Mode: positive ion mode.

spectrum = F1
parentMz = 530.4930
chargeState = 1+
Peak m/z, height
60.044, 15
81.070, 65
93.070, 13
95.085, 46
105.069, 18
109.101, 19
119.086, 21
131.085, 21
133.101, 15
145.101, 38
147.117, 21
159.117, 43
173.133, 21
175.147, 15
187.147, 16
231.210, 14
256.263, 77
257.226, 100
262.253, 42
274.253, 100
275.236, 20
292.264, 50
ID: Ion formula C35H64NO2+; adduct and structure open. Confidence 0.96. RT = 1434 s.
Fragment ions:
- 60.044 C2H6NO+
- 81.070 C6H9+
- 93.070 C7H9+
- 95.085 C7H11+
- 105.069 C8H9+
- 109.101 C8H13+
- 119.086 C9H11+
- 131.085 C10H11+
- 133.101 C10H13+
- 145.101 C11H13+
- 147.117 C11H15+
- 159.117 C12H15+
- 173.133 C13H17+
- 175.147 C13H19+
- 187.147 C14H19+
- 231.210 C17H27+
- 256.263 C16H34NO+
- 257.226 C19H29+
- 262.253 C18H32N+
- 274.253 C19H32N+
- 275.236 C19H31O+
- 292.264 C19H34NO+

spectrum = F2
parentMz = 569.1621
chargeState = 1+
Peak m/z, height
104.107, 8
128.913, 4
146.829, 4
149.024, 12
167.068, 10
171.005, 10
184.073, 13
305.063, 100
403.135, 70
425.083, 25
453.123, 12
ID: Likely formula C27H30O12 ([M+Na]+, ion C27H30NaO12+). Confidence 0.96. RT = 978 s.
Fragment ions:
- 149.024 C8H5O3+
- 167.068 C7H12NaO3+
- 184.073 C9H12O4+•
- 305.063 C13H14NaO7+
- 403.135 C19H24NaO8+
- 425.083 C20H18NaO9+

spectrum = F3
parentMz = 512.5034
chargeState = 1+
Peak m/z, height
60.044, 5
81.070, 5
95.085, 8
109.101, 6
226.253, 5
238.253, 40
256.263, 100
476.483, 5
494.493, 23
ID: Likely formula C32H65NO3 ([M+H]+, ion C32H66NO3+). Likely class: Sphingolipids. Confidence 0.92. RT = 1324 s.
Fragment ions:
- 60.044 C2H6NO+
- 81.070 C6H9+
- 95.085 C7H11+
- 109.101 C8H13+
- 226.253 C15H32N+
- 238.253 C16H32N+
- 256.263 C16H34NO+
- 476.483 C32H62NO+ (loss of 2 H2O)
- 494.493 C32H64NO2+ (loss of H2O)

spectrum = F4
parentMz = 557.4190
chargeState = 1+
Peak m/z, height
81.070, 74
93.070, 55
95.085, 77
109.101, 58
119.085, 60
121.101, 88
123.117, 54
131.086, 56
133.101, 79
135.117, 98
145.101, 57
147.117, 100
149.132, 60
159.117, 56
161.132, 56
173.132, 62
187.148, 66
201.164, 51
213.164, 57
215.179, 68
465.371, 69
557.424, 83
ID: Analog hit: 3-O-Acetyl-16alpha-hydroxytrametenolic acid | CC(=O)OC1CCC2(C)C3=C(CCC2C1(C)C)C1(C)CC(O)C(C(CCC=C(C)C)C(=O)O)C1(C)CC3 | [M+H]+ | delta +42.0470 | +C3H6. That gives C35H56O5 ([M+H]+). The scaffold is a hypothesis. RT = 1295 s.
Fragment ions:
- 81.070 C6H9+
- 93.070 C7H9+
- 95.085 C7H11+
- 109.101 C8H13+
- 119.085 C9H11+
- 121.101 C9H13+
- 123.117 C9H15+
- 131.086 C10H11+
- 133.101 C10H13+
- 135.117 C10H15+
- 145.101 C11H13+
- 147.117 C11H15+
- 149.132 C11H17+
- 159.117 C12H15+
- 161.132 C12H17+
- 173.132 C13H17+
- 187.148 C14H19+
- 201.164 C15H21+
- 213.164 C16H21+
- 215.179 C16H23+
- 557.424 C35H57O5+ precursor

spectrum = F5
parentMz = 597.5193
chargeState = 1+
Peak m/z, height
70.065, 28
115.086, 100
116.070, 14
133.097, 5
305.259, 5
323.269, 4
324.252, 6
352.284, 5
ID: Likely formula C35H68N2O5 ([M+H]+, ion C35H69N2O5+). Likely class: Carboxylic acids and derivatives. Confidence 0.99. RT = 1209 s.
Fragment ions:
- 70.065 C4H8N+
- 115.086 C5H11N2O+
- 116.070 C5H10NO2+
- 133.097 C5H13N2O2+
- 305.259 C19H33N2O+
- 323.269 C19H35N2O2+
- 324.252 C19H34NO3+
- 352.284 C21H38NO3+
Chance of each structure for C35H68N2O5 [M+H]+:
- 0.17 CCCCCCCCCCCCCCCC(=O)OC(CCCCCCCCCCC)CC(=O)NC(CCCN)C(=O)O (in silico)
- 0.13 CCCCCCCCCCCCCCCC(=O)OC(CCCCCC)CCCCCCC(=O)NC(CCCN)C(=O)O
- 0.70 other

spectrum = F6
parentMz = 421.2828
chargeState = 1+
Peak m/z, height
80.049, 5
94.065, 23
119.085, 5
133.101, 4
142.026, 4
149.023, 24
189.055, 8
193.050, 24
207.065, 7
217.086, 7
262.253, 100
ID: Likely formula C20H41N2O5P ([M+H]+, ion C20H42N2O5P+). Likely class: Organic phosphoric acids and derivatives. Confidence 0.93. RT = 775 s.
Fragment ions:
- 80.049 C5H6N+
- 94.065 C6H8N+
- 119.085 C9H11+
- 133.101 C10H13+
- 142.026 C2H9NO4P+
- 262.253 C18H32N+
Chance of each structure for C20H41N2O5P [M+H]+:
- 0.16 CCCCCCCCCC=CCCC=CC(O)C(N)COP(=O)(O)OCCN (in silico)
- 0.84 other

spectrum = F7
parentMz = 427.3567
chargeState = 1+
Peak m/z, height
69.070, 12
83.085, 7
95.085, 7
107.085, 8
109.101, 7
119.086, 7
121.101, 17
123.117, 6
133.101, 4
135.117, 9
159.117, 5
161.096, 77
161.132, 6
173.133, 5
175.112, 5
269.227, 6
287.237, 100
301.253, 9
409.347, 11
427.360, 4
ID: Ion formula C29H47O2+; adduct and structure open. Likely class: Steroids and steroid derivatives. Confidence 1.00. RT = 1323 s.
Fragment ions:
- 69.070 C5H9+
- 83.085 C6H11+
- 95.085 C7H11+
- 107.085 C8H11+
- 109.101 C8H13+
- 119.086 C9H11+
- 121.101 C9H13+
- 123.117 C9H15+
- 133.101 C10H13+
- 135.117 C10H15+
- 159.117 C12H15+
- 161.096 C11H13O+
- 161.132 C12H17+
- 175.112 C12H15O+
- 287.237 C20H31O+
- 301.253 C21H33O+
- 409.347 C29H45O+ (loss of H2O)
- 427.360 C29H47O2+ precursor

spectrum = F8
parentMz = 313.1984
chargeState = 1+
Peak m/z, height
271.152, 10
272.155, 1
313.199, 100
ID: Likely formula C15H30O5 ([M+Na]+, ion C15H30NaO5+). Another ion of the same compound would help confirm this. Confidence 0.92. RT = 701 s.
Fragment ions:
- 271.152 C12H24NaO5+ (loss of C3H6)
- 313.199 C15H30NaO5+ precursor

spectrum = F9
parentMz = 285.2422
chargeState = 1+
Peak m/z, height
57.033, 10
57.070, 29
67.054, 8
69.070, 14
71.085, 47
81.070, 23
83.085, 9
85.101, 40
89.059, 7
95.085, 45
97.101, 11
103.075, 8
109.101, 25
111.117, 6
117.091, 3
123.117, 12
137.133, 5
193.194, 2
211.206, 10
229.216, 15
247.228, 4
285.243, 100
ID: Ion formula C17H33O3+; adduct and structure open. Likely class: Glycerolipids. Confidence 1.00. RT = 1491 s.
Fragment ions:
- 57.033 C3H5O+
- 57.070 C4H9+
- 67.054 C5H7+
- 69.070 C5H9+
- 71.085 C5H11+
- 81.070 C6H9+
- 83.085 C6H11+
- 85.101 C6H13+
- 95.085 C7H11+
- 97.101 C7H13+
- 103.075 C5H11O2+
- 109.101 C8H13+
- 111.117 C8H15+
- 117.091 C6H13O2+
- 123.117 C9H15+
- 137.133 C10H17+
- 193.194 C14H25+ (loss of C3H8O3)
- 211.206 C14H27O+ (loss of C3H6O2)
- 229.216 C14H29O2+ (loss of C3H4O)
- 285.243 C17H33O3+ precursor

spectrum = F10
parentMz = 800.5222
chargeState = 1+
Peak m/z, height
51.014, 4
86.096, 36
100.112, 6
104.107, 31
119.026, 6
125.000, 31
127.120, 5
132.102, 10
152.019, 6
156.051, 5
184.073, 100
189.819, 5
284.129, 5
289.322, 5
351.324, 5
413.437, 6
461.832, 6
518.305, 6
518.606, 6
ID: [M+H]+ of PC 38:9, C46H74NO8P (rule-based lipid annotation). RT = 1288 s.
Fragment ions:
- 86.096 C5H12N+
- 100.112 C6H14N+
- 104.107 C5H14NO+
- 125.000 C2H6O4P+
- 132.102 C6H14NO2+
- 184.073 C5H15NO4P+

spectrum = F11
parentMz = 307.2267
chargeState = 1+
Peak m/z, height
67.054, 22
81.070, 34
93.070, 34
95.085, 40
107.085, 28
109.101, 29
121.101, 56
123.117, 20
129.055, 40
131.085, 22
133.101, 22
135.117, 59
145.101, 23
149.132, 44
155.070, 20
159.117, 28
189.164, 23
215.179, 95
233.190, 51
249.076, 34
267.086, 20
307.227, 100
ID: Ion formula C19H31O3+; adduct and structure open. Confidence 1.00. RT = 972 s.
Fragment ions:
- 67.054 C5H7+
- 81.070 C6H9+
- 93.070 C7H9+
- 95.085 C7H11+
- 107.085 C8H11+
- 109.101 C8H13+
- 121.101 C9H13+
- 123.117 C9H15+
- 129.055 C6H9O3+
- 131.085 C10H11+
- 133.101 C10H13+
- 135.117 C10H15+
- 145.101 C11H13+
- 149.132 C11H17+
- 155.070 C8H11O3+
- 159.117 C12H15+
- 189.164 C14H21+
- 215.179 C16H23+ (loss of C3H8O3)
- 233.190 C16H25O+ (loss of C3H6O2)
- 307.227 C19H31O3+ precursor

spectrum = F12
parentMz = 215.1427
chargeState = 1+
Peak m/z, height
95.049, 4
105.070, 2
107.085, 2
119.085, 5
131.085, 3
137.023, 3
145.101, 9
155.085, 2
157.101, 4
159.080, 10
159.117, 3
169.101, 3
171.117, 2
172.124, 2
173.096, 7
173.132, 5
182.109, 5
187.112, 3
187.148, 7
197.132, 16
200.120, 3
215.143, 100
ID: Ion formula C15H19O+; adduct and structure open. Likely class: Prenol lipids. Confidence 1.00. RT = 798 s.
Fragment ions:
- 95.049 C6H7O+
- 105.070 C8H9+
- 107.085 C8H11+
- 119.085 C9H11+ (loss of C6H8O)
- 131.085 C10H11+ (loss of C5H8O)
- 145.101 C11H13+ (loss of C4H6O)
- 155.085 C12H11+ (loss of C3H8O)
- 157.101 C12H13+ (loss of C3H6O)
- 159.080 C11H11O+ (loss of C4H8)
- 159.117 C12H15+ (loss of C3H4O)
- 169.101 C13H13+ (loss of C2H6O)
- 171.117 C13H15+ (loss of C2H4O)
- 172.124 C13H16+•
- 173.096 C12H13O+ (loss of C3H6)
- 173.132 C13H17+ (loss of C2H2O)
- 182.109 C14H14+•
- 187.112 C13H15O+ (loss of C2H4)
- 187.148 C14H19+ (loss of CO)
- 197.132 C15H17+ (loss of H2O)
- 200.120 C14H16O+•
- 215.143 C15H19O+ precursor

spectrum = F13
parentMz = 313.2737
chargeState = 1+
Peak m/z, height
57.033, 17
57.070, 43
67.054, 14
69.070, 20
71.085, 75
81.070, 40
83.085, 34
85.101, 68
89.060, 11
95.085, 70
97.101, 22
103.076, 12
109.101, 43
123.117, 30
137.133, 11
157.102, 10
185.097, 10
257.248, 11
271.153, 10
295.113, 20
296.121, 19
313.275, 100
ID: Ion formula C19H37O3+; adduct and structure open. Likely class: Glycerolipids. May be an in-source fragment. Confidence 1.00. RT = 1197 s.
Fragment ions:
- 57.033 C3H5O+
- 57.070 C4H9+
- 67.054 C5H7+
- 69.070 C5H9+
- 71.085 C5H11+
- 81.070 C6H9+
- 83.085 C6H11+
- 85.101 C6H13+
- 95.085 C7H11+
- 97.101 C7H13+
- 103.076 C5H11O2+
- 109.101 C8H13+
- 123.117 C9H15+
- 137.133 C10H17+
- 313.275 C19H37O3+ precursor

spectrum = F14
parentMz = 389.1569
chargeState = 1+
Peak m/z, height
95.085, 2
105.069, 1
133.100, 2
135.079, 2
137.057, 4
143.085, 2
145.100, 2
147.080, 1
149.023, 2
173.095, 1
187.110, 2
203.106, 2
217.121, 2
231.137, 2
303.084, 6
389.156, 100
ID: Likely formula C19H26O7 ([M+Na]+, ion C19H26NaO7+). Confidence 0.93. RT = 829 s.
Fragment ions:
- 95.085 C7H11+
- 105.069 C8H9+
- 135.079 C9H11O+
- 137.057 C6H10NaO2+
- 143.085 C11H11+
- 145.100 C11H13+
- 147.080 C10H11O+
- 149.023 C8H5O3+
- 203.106 C13H15O2+
- 217.121 C14H17O2+
- 303.084 C14H16NaO6+ (loss of C5H10O)
- 389.156 C19H26NaO7+ precursor
Chance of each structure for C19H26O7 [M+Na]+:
- 0.19 Longilactone, CC1=CC(=O)C(O)C2(C)C1C(O)C1OC(=O)C3C(C)C(O)C(O)C2C13C
- 0.03 COC(=O)C1(O)C(=O)C2(CC=C(C)C)CC(O)C(C)(C)OC2=C1C(C)=O
- 0.03 COC(=O)C1(CC2OC2C(=O)C(C)C)CC2C(C)(C)OC(=O)C2(C)C1=O
- 0.75 other

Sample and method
Source given for the study: environmental samples
Instrument: Q Exactive
Preparation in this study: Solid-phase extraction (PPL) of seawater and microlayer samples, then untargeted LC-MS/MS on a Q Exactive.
Material: total organic matter
Extract: solid-phase extraction (PPL)
Setting: seaspray mesocosm
Dataset: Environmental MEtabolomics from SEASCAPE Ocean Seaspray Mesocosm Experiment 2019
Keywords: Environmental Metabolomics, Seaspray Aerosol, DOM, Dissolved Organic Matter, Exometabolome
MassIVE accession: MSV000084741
